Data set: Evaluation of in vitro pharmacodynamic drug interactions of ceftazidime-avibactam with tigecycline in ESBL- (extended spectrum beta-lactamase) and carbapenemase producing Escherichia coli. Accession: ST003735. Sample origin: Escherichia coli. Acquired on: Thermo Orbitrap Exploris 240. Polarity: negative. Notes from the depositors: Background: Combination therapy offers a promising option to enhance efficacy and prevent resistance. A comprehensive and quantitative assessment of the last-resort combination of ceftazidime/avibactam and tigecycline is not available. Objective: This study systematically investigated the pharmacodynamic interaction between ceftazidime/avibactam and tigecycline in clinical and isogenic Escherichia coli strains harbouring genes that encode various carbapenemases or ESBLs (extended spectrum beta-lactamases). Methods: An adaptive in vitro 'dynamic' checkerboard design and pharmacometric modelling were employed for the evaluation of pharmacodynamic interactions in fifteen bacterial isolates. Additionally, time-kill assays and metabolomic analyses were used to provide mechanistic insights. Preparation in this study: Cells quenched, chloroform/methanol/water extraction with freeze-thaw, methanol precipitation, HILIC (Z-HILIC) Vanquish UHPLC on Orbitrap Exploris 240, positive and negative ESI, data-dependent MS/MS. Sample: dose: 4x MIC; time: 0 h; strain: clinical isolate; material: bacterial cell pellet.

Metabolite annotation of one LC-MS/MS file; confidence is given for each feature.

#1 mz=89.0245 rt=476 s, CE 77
- 89.0246(100) "precursor"
- 43.0190(46) "C2H3O-"
- 41.0034(10) "C2HO-"
- 59.0141(4) "C2H3O2-"
- 65.0788(3)
- 81.0367(2)
Result: Ion formula C3H5O3-; adduct and structure open.

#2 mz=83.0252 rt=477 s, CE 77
- 83.0252(100) "precursor"
- 41.0146(35)
- 68.0019(8) "C2N2O-•"
- 40.0068(7)
Result: Ion C3H3N2O-, likely [M-H]- of C3H4N2O; structure open.
Structure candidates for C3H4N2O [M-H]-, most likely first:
  N-cyanoacetamide, CC(=O)NC#N: 43%
  something else: 57%

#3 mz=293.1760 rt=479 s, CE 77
- 221.1550(100) "C14H21O2-"
- 220.1470(64) "C14H20O2-•"
- 236.1054(54) "C13H16O4-•"
- 71.0142(7) "C3H3O2-"
- 52.0632(7)
Result: C17H25O4- fits the precursor and fragments; [M-H]- of C17H26O4. Structure not assigned.

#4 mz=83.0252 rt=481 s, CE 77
- 83.0252(100) "precursor"
- 41.0146(45)
- 40.0067(10)
- 68.0016(9) "C2N2O-•"
Result: Ion C3H3N2O-, likely [M-H]- of C3H4N2O; structure open.
Structure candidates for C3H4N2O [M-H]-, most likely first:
  N-cyanoacetamide, CC(=O)NC#N: 43%
  something else: 57%

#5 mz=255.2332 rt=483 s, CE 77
- 59.0139(100) "C2H3O2-"
- 255.2332(81) "precursor"
- 156.9909(5)
- 53.0269(3)
Result: Ion formula C16H31O2-; adduct and structure open.
Structure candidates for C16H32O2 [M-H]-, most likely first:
  tetradecan-2-yl acetate, CCCCCCCCCCCCC(C)OC(C)=O: 14%
  tetradecan-7-yl acetate, CCCCCCCC(CCCCCC)OC(C)=O: 7%
  Tetradecyl acetate, CCCCCCCCCCCCCCOC(C)=O: 6%
  tetradecan-6-yl acetate, CCCCCCCCC(CCCCC)OC(C)=O: 6%
  something else: 67%

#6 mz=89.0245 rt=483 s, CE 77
- 89.0246(100) "precursor"
- 43.0191(41) "C2H3O-"
- 41.0033(9) "C2HO-"
- 59.0139(4) "C2H3O2-"
Result: Ion formula C3H5O3-; adduct and structure open.

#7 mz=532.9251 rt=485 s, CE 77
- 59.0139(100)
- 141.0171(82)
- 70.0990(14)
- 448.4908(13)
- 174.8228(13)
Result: No annotation.

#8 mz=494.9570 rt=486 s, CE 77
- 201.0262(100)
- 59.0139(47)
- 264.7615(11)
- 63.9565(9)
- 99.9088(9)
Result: No annotation.

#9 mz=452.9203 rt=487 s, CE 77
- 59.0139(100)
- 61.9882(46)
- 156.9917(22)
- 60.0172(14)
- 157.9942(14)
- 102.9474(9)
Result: Unknown.

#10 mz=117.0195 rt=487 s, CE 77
- 73.0296(100) "C3H5O2-"
- 117.0196(40) "precursor"
- 63.9051(5)
- 71.0505(5)
- 40.0503(5)
Result: Ion C4H5O4-, likely [M-H]- of C4H6O4; structure open.
Structure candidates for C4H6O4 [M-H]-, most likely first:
  Succinic acid, O=C(O)CCC(=O)O: 39%
  Methylmalonic acid, CC(C(=O)O)C(=O)O: 7%
  CC(O)C(=O)C(=O)O: 6%
  something else: 48%

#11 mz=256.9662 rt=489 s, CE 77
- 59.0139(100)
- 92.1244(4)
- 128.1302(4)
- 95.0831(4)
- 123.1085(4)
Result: No annotation.

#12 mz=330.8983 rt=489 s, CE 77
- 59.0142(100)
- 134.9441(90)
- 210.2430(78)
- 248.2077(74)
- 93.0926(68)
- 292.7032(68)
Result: Unassigned.
